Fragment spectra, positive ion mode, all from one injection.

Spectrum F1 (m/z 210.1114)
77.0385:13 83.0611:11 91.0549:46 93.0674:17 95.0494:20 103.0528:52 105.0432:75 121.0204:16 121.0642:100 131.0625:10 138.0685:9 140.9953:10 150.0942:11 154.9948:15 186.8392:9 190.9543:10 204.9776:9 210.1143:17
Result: The ion is C11H16NO3+. Estimated probability 0.96. RT 2.0 min.

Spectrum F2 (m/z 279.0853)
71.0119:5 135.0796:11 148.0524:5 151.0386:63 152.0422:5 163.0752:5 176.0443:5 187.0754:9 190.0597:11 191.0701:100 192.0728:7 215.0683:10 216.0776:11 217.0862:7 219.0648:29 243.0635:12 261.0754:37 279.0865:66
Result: The ion is C14H15O6+. Likely class: Benzopyrans. Estimated probability 1.00. RT 2.3 min.

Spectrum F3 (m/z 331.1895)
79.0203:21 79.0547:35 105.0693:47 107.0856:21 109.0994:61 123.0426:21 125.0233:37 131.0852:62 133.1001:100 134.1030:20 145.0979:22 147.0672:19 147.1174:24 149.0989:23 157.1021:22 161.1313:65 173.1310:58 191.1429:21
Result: The ion is C20H27O4+. Estimated probability 0.96. RT 2.5 min.
Ranked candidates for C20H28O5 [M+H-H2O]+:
  C=C1CCC2C(C)(CO)C(O)CCC2(C)C1CC(=O)C1=CCOC1=O: 0.14
  other: 0.86

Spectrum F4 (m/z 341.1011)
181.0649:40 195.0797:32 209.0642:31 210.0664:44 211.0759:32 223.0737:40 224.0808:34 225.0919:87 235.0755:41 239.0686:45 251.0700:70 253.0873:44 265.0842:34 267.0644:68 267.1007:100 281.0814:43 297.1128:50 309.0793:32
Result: The ion is C19H17O6+. Estimated probability 0.98. RT 2.9 min.
Ranked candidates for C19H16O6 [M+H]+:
  COc1cc2c(OC)c3c(c(-c4ccoc4)c2cc1OC)C(=O)OC3: 0.28
  other: 0.72

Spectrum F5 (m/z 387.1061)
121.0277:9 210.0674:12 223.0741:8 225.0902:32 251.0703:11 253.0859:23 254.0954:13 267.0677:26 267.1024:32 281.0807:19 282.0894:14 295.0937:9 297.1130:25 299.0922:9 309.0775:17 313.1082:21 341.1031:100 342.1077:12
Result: Ion C20H19O8+, likely [M+H]+ of C20H18O8; structure open. Estimated probability 0.91. RT 2.9 min.
Ranked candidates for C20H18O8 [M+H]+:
  Terphenolide, COc1cc(-c2ccc(O)cc2)c(OC)c(O)c1C1=CC(=O)OC1CC(=O)O: 0.30
  COc1c(C2=CC(=O)CC(OC)C(=O)O2)cc(O)c(-c2ccc(O)cc2)c1O: 0.10
  COc1cc(C2=CC(=O)OC2CC(=O)O)c(OC)c(O)c1-c1ccc(O)cc1: 0.04
  other: 0.56

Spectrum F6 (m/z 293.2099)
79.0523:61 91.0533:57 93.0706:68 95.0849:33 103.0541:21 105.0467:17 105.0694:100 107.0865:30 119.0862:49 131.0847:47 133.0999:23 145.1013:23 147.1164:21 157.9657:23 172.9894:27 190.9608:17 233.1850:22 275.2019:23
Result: The ion is C18H29O3+. Estimated probability 0.93. RT 2.9 min.
Ranked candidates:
  COC(=O)C=CC(C)=CCC(O)C(C)=CCCC(C)C(C)O as [M+H-H2O]+: 0.10
  17beta-Hydroxy-2-oxa-5alpha-androstan-3-one, CC12CCC3C(CCC4CC(=O)OCC43C)C1CCC2O as [M+H]+: 0.09
  other: 0.81

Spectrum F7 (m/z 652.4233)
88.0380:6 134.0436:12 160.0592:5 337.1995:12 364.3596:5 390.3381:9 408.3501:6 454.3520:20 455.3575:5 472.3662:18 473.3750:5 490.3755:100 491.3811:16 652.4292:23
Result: The ion is C32H62NO12+. Estimated probability 0.93. RT 3.0 min.

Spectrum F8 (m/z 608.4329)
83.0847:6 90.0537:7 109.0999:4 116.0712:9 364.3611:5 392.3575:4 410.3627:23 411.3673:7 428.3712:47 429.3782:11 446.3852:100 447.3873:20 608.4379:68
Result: Ion C31H62NO10+, likely [M+H]+ of C31H61NO10; structure open. Likely class: Fatty Acyls. Estimated probability 0.94. RT 3.0 min.

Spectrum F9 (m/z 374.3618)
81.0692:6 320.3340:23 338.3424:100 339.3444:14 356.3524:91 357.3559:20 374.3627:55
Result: Ion C22H48NO3+, likely [M+H]+ of C22H47NO3; structure open. Estimated probability 0.96. RT 3.2 min.

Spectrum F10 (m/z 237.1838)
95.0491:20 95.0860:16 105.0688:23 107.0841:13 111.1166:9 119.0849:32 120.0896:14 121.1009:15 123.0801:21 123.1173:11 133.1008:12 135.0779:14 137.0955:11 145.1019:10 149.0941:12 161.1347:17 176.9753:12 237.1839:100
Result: The ion is C15H25O2+. Estimated probability 0.96. RT 3.3 min.
Ranked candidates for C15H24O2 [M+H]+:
  CC1=C(CO)C2(C)CCCC(C)(C)C2C(=O)C1: 0.14
  other: 0.86

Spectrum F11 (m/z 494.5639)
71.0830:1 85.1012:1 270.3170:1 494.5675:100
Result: The ion is C34H72N+. Estimated probability 1.00. RT 5.2 min.

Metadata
Instrument: Maxis II HD Bruker q-TOF
Study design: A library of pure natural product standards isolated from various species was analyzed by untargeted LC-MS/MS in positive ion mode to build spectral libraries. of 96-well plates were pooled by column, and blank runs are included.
Sample metadata: run type: standard
Project: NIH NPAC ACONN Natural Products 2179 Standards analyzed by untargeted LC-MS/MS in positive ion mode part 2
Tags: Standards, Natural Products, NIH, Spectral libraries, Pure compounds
